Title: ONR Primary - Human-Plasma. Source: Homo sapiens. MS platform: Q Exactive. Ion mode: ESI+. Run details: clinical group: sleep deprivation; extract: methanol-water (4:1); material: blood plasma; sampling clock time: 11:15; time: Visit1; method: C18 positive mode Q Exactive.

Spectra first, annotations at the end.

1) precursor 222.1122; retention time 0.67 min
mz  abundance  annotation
222.1127  28  precursor
176.1066  100  C11H14NO+ (loss of CH2O2)
175.0876  11
158.0965  29  C11H12N+ (loss of CH2O2 + H2O)
132.0808  9  C9H10N+ (loss of C3H6O3)
119.0491  8  C8H7O+ (loss of C4H9NO2)
103.9491  6
58.0655  6  C3H8N+ (loss of C9H8O3)
2) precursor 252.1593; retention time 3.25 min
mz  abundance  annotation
252.1591  100  precursor
220.1330  95  C13H18NO2+ (loss of CH4O)
192.1386  21  C12H18NO+ (loss of C2H4O2)
159.0408  3
122.0597  3
110.0602  3
3) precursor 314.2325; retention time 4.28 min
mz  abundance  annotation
314.2315  39  precursor
255.1615  9
85.0285  100  C4H5O2+
60.0811  11  C3H10N+
4) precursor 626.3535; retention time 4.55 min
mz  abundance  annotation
594.3886  6
447.2469  7
415.3003  11  C30H39O+
414.3009  100  C26H40NO3+
339.2694  20
321.2568  11  C24H33+
185.1330  6  C14H17+
135.1167  7  C10H15+
81.0250  5
76.0395  22  C2H6NO2+
5) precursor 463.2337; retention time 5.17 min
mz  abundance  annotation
287.1998  35  C19H27O2+ (loss of C6H8O6)
217.1224  22  C14H17O2+
205.1220  75  C13H17O2+
191.1064  100  C12H15O2+
165.0913  13  C10H13O2+
163.0754  9  C10H11O2+
149.0598  10  C9H9O2+
141.0181  62  C6H5O4+
113.0233  10  C5H5O3+
85.0284  18  C4H5O2+
6) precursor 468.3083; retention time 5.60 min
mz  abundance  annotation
468.3080  14  precursor
450.2973  3
188.9696  2
185.0764  2
184.0732  100  C5H15NO4P+
136.8703  2
124.9998  4
104.1069  92  C5H14NO+
86.0965  21  C5H12N+
60.0810  3
7) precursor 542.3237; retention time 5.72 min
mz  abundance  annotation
542.3218  6  precursor
519.3068  6
280.2547  5
184.0732  87  C5H15NO4P+
123.0594  5
104.1069  100  C5H14NO+
86.0963  20  C5H12N+
60.0812  7  C3H10N+
8) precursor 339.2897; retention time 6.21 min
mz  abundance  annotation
339.2891  100  precursor
97.1011  11  C7H13+
95.0855  29  C7H11+
93.0698  9  C7H9+
83.0855  27  C6H11+
81.0698  9  C6H9+
69.0702  27  C5H9+
67.0545  10  C5H7+
57.0340  10  C3H5O+
55.0547  19  C4H7+

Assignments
1 (222.1122): Ion formula C12H16NO3+; adduct and structure open.
2 (252.1593): Likely formula C14H21NO3 ([M+H]+, ion C14H22NO3+).
Candidates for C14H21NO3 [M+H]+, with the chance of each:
10% COC(=O)CCCCCCCc1ccc(O)cn1 (in silico)
90% other
3 (314.2325): Ion formula C17H32NO4+; adduct and structure open. Class: Fatty Acyls.
4 (626.3535): Likely formula C32H51NO11 ([M+H]+, ion C32H52NO11+). Class: Steroids and steroid derivatives. (p = 0.92).
Candidates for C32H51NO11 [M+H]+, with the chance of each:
24% Glycochenodeoxycholic acid 3-glucuronide, CC(CCC(=O)NCC(=O)O)C1CCC2C3C(O)CC4CC(OC5OC(C(=O)O)C(O)C(O)C5O)CCC4(C)C3CCC12C
11% CC(CCC(=O)NCC(=O)O)C1CCC2C3CCC4CC(OC5OC(C(=O)O)C(O)C(O)C5O)CCC4(C)C3CC(O)C12C (in silico)
65% other
5 (463.2337): Ion formula C25H35O8+; adduct and structure open. (p = 0.98)
6 (468.3083): Level 3: LPC 14:0 | C22H46NO7P | [M+H]+.
7 (542.3237): Level 3: LPC 20:5 | C28H48NO7P | [M+H]+. The chain is known only by its carbons and double bonds.
8 (339.2897): Ion formula C21H39O3+; adduct and structure open. Class: Glycerolipids. (p = 1.00)
